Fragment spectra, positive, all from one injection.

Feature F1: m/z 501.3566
95.085,3% C7H11+
130.975,3%
131.085,3% C10H11+
157.062,7% C9H10NaO+
175.073,12% C9H12NaO2+
201.051,6%
219.063,26% C10H12NaO4+
305.280,3%
376.321,9%
439.356,5% C28H48NaO2+
457.365,25% C28H50NaO3+
483.344,21% C29H48NaO4+
501.354,100% C29H50NaO5+ precursor
Assignment: Likely formula C29H50O5 ([M+Na]+, ion C29H50NaO5+). Estimated probability 0.79. It comes off at 9.8 min.

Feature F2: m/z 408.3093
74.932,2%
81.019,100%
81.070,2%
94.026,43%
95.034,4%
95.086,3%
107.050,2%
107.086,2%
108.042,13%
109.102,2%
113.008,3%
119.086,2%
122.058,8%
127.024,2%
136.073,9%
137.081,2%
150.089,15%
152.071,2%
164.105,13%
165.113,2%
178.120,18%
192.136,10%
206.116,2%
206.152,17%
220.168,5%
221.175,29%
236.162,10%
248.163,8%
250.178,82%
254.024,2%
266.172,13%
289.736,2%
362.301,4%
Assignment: No annotation. It comes off at 9.8 min.

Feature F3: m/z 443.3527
71.086,19% C5H11+
79.055,12% C6H7+
81.070,88% C6H9+
83.086,60% C6H11+
93.070,33% C7H9+
95.086,89% C7H11+
97.101,33% C7H13+
105.070,12% C8H9+
107.086,30% C8H11+
109.101,53% C8H13+
111.117,22% C8H15+
119.086,15% C9H11+
121.101,14%
123.117,35% C9H15+
133.101,17% C10H13+
135.117,20% C10H15+
137.060,16% C8H9O2+
137.096,12% C9H13O+
137.133,19% C10H17+
139.075,56% C8H11O2+
147.117,14% C11H15+
149.097,17% C10H13O+
149.132,13% C11H17+
160.076,46%
161.133,20% C12H17+
165.055,17% C9H9O3+
165.091,100% C10H13O2+
167.071,15% C9H11O3+
177.091,11% C11H13O2+
179.070,34% C10H11O3+
203.106,16% C13H15O2+
205.123,11% C13H17O2+
221.118,12% C13H17O3+
263.273,13% C19H35+
287.275,12%
443.352,59% C29H47O3+ precursor
Assignment: Ion formula C29H47O3+; adduct and structure open. Estimated probability 1.00. It comes off at 9.8 min.

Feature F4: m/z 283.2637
71.086,60% C5H11+
79.055,22% C6H7+
81.070,78% C6H9+
83.049,12%
83.086,100% C6H11+
85.065,8% C5H9O+
85.101,50% C6H13+
93.070,52% C7H9+
95.086,84% C7H11+
97.065,42% C6H9O+
97.101,74% C7H13+
101.060,7%
107.086,55% C8H11+
109.101,42% C8H13+
111.080,28% C7H11O+
111.117,23% C8H15+
113.096,7% C7H13O+
121.101,60%
123.117,21% C9H15+
125.096,29% C8H13O+
135.117,68% C10H15+
137.133,12% C10H17+
139.112,21% C9H15O+
149.133,51% C11H17+
153.127,25%
163.148,31%
165.164,7%
167.143,17% C11H19O+
177.164,25%
181.159,7%
191.179,17%
205.195,7%
247.242,61% C18H31+
248.247,8%
265.253,32% C18H33O+
266.257,8%
Assignment: [M+H]+ of C18H34O2. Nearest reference: FA 18:1; the fit is partial. The chain is known only by its carbons and double bonds. It comes off at 9.9 min.

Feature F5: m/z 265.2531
71.050,3% C4H7O+
71.086,9% C5H11+
79.055,15% C6H7+
81.070,54% C6H9+
83.086,48% C6H11+
85.065,3% C5H9O+
85.101,6% C6H13+
93.070,25% C7H9+
95.086,59% C7H11+
97.065,8% C6H9O+
97.101,36% C7H13+
99.081,4% C6H11O+
107.086,18% C8H11+
109.101,30% C8H13+
111.081,7% C7H11O+
111.117,13% C8H15+
113.096,2% C7H13O+
121.101,30%
122.071,4%
123.117,11% C9H15+
125.096,4% C8H13O+
125.133,3% C9H17+
127.112,3% C8H15O+
135.117,31% C10H15+
137.133,7% C10H17+
139.112,3% C9H15O+
149.133,19% C11H17+
151.148,7% C11H19+
153.127,3% C10H17O+
163.148,13% C12H19+
165.164,5% C12H21+
177.164,8% C13H21+
191.180,6% C14H23+
205.196,2% C15H25+
247.242,44% C18H31+
265.253,100% C18H33O+ precursor
Assignment: Ion formula C18H33O+; adduct and structure open. Estimated probability 1.00. It comes off at 9.9 min.

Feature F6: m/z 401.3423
71.086,3%
79.054,2%
81.070,4% C6H9+
83.086,2%
85.101,2%
91.054,1%
95.086,3%
97.101,2%
107.086,1%
109.065,4% C7H9O+
111.117,2%
117.070,1%
121.065,4% C8H9O+
125.132,1%
135.081,5% C9H11O+
137.060,100% C8H9O2+
137.107,2%
145.101,1%
149.096,3%
151.076,6% C9H11O2+
163.076,55% C10H11O2+
163.112,1%
165.091,1%
177.091,45% C11H13O2+
191.107,45% C12H15O2+
205.122,3%
401.345,2% C27H45O2+ precursor
Assignment: Ion formula C27H45O2+; adduct and structure open. Estimated probability 0.99. It comes off at 9.9 min.

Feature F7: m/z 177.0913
79.054,1% C6H7+
81.070,1%
83.013,2% C4H3O2+
91.054,3% C7H7+
93.070,2% C7H9+
94.900,1%
95.086,2% C7H11+
97.029,2% C5H5O2+
105.070,1%
107.049,1% C7H7O+
107.086,2% C8H11+
109.065,4% C7H9O+
109.101,1%
121.065,22% C8H9O+
121.101,4%
131.086,5% C10H11+
135.080,1%
135.117,1%
135.926,1%
137.060,1% C8H9O2+
144.057,1%
147.044,1%
149.096,28% C10H13O+
153.937,3%
159.081,6% C11H11O+
162.068,5% C10H10O2+•
171.948,1%
177.091,100% C11H13O2+ precursor
Assignment: Ion formula C11H13O2+; adduct and structure open. Estimated probability 0.99. It comes off at 9.9 min.

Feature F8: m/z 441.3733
79.054,14% C6H7+
81.070,92% C6H9+
83.086,21% C6H11+
91.054,13% C7H7+
93.070,44% C7H9+
95.086,100% C7H11+
97.101,23% C7H13+
105.070,27% C8H9+
107.086,81% C8H11+
109.101,79% C8H13+
119.086,43% C9H11+
121.101,62%
123.117,40% C9H15+
133.101,44% C10H13+
135.117,57% C10H15+
137.133,18% C10H17+
145.101,23% C11H13+
147.117,35% C11H15+
149.133,38% C11H17+
158.034,75%
159.037,29%
159.117,32% C12H15+
161.133,31% C12H17+
163.148,25% C12H19+
165.091,35% C10H13O2+
173.133,23% C13H17+
175.148,36% C13H19+
177.164,17% C13H21+
187.148,19% C14H19+
189.164,17% C14H21+
201.163,13% C15H21+
217.195,13% C16H25+
291.232,15% C19H31O2+
305.281,13%
306.285,28%
423.366,28%
Assignment: Ion formula C30H49O2+; adduct and structure open. Likely class: Prenol lipids. Estimated probability 1.00. It comes off at 9.9 min.

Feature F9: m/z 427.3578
71.086,4%
81.070,9% C6H9+
83.086,12% C6H11+
93.070,5% C7H9+
95.086,11% C7H11+
97.101,7% C7H13+
105.070,3%
107.086,6% C8H11+
109.101,8% C8H13+
111.117,3%
119.086,5% C9H11+
121.101,4%
123.117,5% C9H15+
133.101,4% C10H13+
135.117,4%
137.096,6% C9H13O+
145.101,4%
147.117,4% C11H15+
149.096,11% C10H13O+
159.117,4%
163.112,5% C11H15O+
165.091,100% C10H13O2+
175.112,4%
175.148,4% C13H19+
177.091,7% C11H13O2+
189.091,4%
191.107,10% C12H15O2+
201.164,4%
203.107,7% C13H15O2+
205.122,15% C13H17O2+
215.179,6% C16H23+
217.123,3%
219.138,3%
231.138,4%
409.346,3%
427.358,14% C29H47O2+ precursor
Assignment: Ion formula C29H47O2+; adduct and structure open. Estimated probability 0.94. It comes off at 10.0 min.

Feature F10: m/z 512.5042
70.065,6% C4H8N+
71.086,3% C5H11+
83.086,3% C6H11+
85.101,3% C6H13+
88.076,13% C4H10NO+
95.085,3% C7H11+
98.945,3%
102.092,16% C5H12NO+
109.101,4% C8H13+
142.027,6%
171.859,3%
228.232,7% C14H30NO+
256.264,57% C16H34NO+
274.273,6%
283.263,57% C18H35O2+
311.294,8% C20H39O2+
512.504,100% C32H66NO3+ precursor
Assignment: Ion formula C32H66NO3+; adduct and structure open. Estimated probability 0.99. It comes off at 10.1 min.

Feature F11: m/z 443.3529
71.086,3%
79.055,5% C6H7+
81.070,26% C6H9+
83.086,10% C6H11+
85.065,5% C5H9O+
93.070,5% C7H9+
95.086,22% C7H11+
97.101,6% C7H13+
105.070,4%
107.086,7% C8H11+
109.101,16% C8H13+
111.117,4%
119.086,5% C9H11+
121.101,6%
123.117,7% C9H15+
135.117,5% C10H15+
137.097,5% C9H13O+
137.132,4%
139.076,5% C8H11O2+
149.096,11% C10H13O+
149.132,5% C11H17+
151.075,4%
161.133,3%
163.112,4%
165.091,100% C10H13O2+
175.112,3%
177.091,8% C11H13O2+
179.071,3%
179.107,3%
187.112,4% C13H15O+
189.128,4% C13H17O+
191.107,6% C12H15O2+
203.107,4% C13H15O2+
205.123,18% C13H17O2+
425.337,5%
443.354,21% C29H47O3+ precursor
Assignment: Ion formula C29H47O3+; adduct and structure open. Estimated probability 0.99. It comes off at 10.1 min.

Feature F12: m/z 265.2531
71.050,4% C4H7O+
71.086,11% C5H11+
79.055,14% C6H7+
81.070,53% C6H9+
83.049,2% C5H7O+
83.086,47% C6H11+
85.065,5% C5H9O+
85.101,7% C6H13+
91.054,2%
93.070,25% C7H9+
95.086,57% C7H11+
97.065,9% C6H9O+
97.101,43% C7H13+
99.081,4% C6H11O+
107.086,20% C8H11+
109.101,34% C8H13+
111.081,6% C7H11O+
111.117,16% C8H15+
113.096,2% C7H13O+
121.101,39%
123.117,13% C9H15+
125.096,4% C8H13O+
125.133,4% C9H17+
135.117,34% C10H15+
137.133,7% C10H17+
139.112,3% C9H15O+
149.133,21% C11H17+
151.148,7% C11H19+
153.128,2% C10H17O+
163.148,15% C12H19+
165.164,7% C12H21+
177.164,8% C13H21+
191.179,4% C14H23+
205.195,3% C15H25+
247.242,47% C18H31+
265.253,100% C18H33O+ precursor
Assignment: Ion formula C18H33O+; adduct and structure open. Estimated probability 1.00. It comes off at 10.1 min.

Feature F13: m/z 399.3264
73.065,7% C4H9O+
81.070,21% C6H9+
83.086,8% C6H11+
93.070,7% C7H9+
95.086,24% C7H11+
97.065,11% C6H9O+
99.081,4% C6H11O+
105.070,13% C8H9+
107.086,15% C8H11+
109.065,4% C7H9O+
109.101,14% C8H13+
115.075,9% C6H11O2+
119.086,9% C9H11+
121.101,22%
123.117,5% C9H15+
125.096,5% C8H13O+
131.086,6% C10H11+
133.101,9% C10H13+
135.117,19% C10H15+
145.101,14% C11H13+
147.117,14% C11H15+
149.133,12% C11H17+
159.117,10% C12H15+
161.133,19% C12H17+
163.148,6% C12H19+
173.132,11% C13H17+
175.148,8% C13H19+
181.123,6% C11H17O2+
189.164,5% C14H21+
203.179,4% C15H23+
215.179,7% C16H23+
217.195,16% C16H25+
255.211,100% C19H27+
285.258,33% C21H33+
381.316,23% C27H41O+
399.326,55% C27H43O2+ precursor
Assignment: Likely formula C27H42O2 ([M+H]+, ion C27H43O2+). Estimated probability 0.80. It comes off at 10.2 min.
Candidates, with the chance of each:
  CC1CCC2(OC1)OC1C=C3C4CCC5CCCCC5(C)C4CCC3(C)C1C2C as [M+H]+, p=30%
  Tigogenin, CC1CCC2(OC1)OC1CC3C4CCC5CC(O)CCC5(C)C4CCC3(C)C1C2C as [M+H-H2O]+, p=20%
  CC1C2C(CC3C4CC=C5CCCCC5(C)C4CCC32C)OC12CCC(C)(C)O2 as [M+H]+, p=3%
  none of these, p=47%

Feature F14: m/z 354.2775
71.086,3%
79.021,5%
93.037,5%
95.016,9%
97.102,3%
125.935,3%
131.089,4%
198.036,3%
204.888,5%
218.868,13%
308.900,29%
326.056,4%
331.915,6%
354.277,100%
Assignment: No annotation. It comes off at 10.2 min.

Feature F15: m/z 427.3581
71.086,2%
81.070,12% C6H9+
83.086,9% C6H11+
93.070,5% C7H9+
95.086,14% C7H11+
97.065,3%
97.101,5% C7H13+
107.085,5% C8H11+
109.101,11% C8H13+
119.086,4% C9H11+
121.101,5%
123.117,5% C9H15+
133.102,3%
135.117,3%
137.096,6% C9H13O+
137.133,2%
147.117,2%
149.096,13% C10H13O+
149.133,2%
150.101,2%
151.075,3%
159.117,3%
163.111,3%
163.148,3%
165.091,100% C10H13O2+
175.147,2%
177.091,5% C11H13O2+
187.112,3%
189.128,3%
191.107,6% C12H15O2+
203.107,3%
205.122,11% C13H17O2+
219.139,2%
231.138,3%
409.385,3%
427.361,13% C29H47O2+ precursor
Assignment: Ion formula C29H47O2+; adduct and structure open. Estimated probability 0.99. It comes off at 10.2 min.

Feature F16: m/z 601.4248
79.055,8% C6H7+
81.070,15% C6H9+
91.054,13% C7H7+
93.070,29% C7H9+
95.086,20% C7H11+
99.081,15% C6H11O+
105.070,25% C8H9+
107.086,20% C8H11+
109.065,8% C7H9O+
113.096,15% C7H13O+
119.086,40% C9H11+
121.101,24%
123.081,14% C8H11O+
131.085,17% C10H11+
133.101,20% C10H13+
135.081,12% C9H11O+
137.096,10% C9H13O+
143.086,11% C11H11+
145.101,27% C11H13+
147.081,27% C10H11O+
147.117,8% C11H15+
151.076,14% C9H11O2+
157.102,20% C12H13+
157.122,18% C9H17O2+
159.117,19% C12H15+
163.112,12% C11H15O+
165.091,63% C10H13O2+
169.101,9% C13H13+
171.117,12% C13H15+
181.122,10% C11H17O2+
183.117,10% C14H15+
203.143,25% C14H19O+
221.154,100% C14H21O2+
441.295,9%
491.355,9%
601.429,21% C40H57O4+ precursor
Assignment: Ion formula C40H57O4+; adduct and structure open. Likely class: Prenol lipids. Estimated probability 1.00. It comes off at 10.2 min.

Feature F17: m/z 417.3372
81.070,8% C6H9+
91.054,3% C7H7+
93.070,7% C7H9+
95.086,13% C7H11+
104.053,6%
105.070,8% C8H9+
107.086,11% C8H11+
109.101,7% C8H13+
115.076,5%
119.086,20% C9H11+
120.089,6%
121.101,7%
123.117,4% C9H15+
125.096,5% C8H13O+
133.101,7% C10H13+
135.117,5% C10H15+
137.060,34%
137.107,4%
145.101,7% C11H13+
147.117,21% C11H15+
149.133,4% C11H17+
150.058,4%
151.075,13%
159.118,14% C12H15+
161.108,4%
161.133,40% C12H17+
165.091,6%
166.094,5%
173.132,11% C13H17+
179.118,5%
213.164,4% C16H21+
255.211,65% C19H27+
273.222,100% C19H29O+
371.247,6%
399.328,4%
417.337,45% C27H45O3+ precursor
Assignment: Tentative: Tigogenin (C27H44O3, [M+H]+), CC1CCC2(OC1)OC1CC3C4CCC5CC(O)CCC5(C)C4CCC3(C)C1C2C, or a close isomer. It comes off at 10.2 min.

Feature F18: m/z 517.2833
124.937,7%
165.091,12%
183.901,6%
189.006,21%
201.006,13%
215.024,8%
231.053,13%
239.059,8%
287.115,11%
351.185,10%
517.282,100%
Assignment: Unassigned. It comes off at 10.3 min.

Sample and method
Listed for the study as a whole: Homo sapiens, Solanum lycopersicum
Mass spectrometer: Q Exactive
Extract: 70/30 methanol/water, SPE
Material: mixture of extracts
Group: mixture percent fecal 1_fecal 2_tomato_serum: 0_50_0_50
Method: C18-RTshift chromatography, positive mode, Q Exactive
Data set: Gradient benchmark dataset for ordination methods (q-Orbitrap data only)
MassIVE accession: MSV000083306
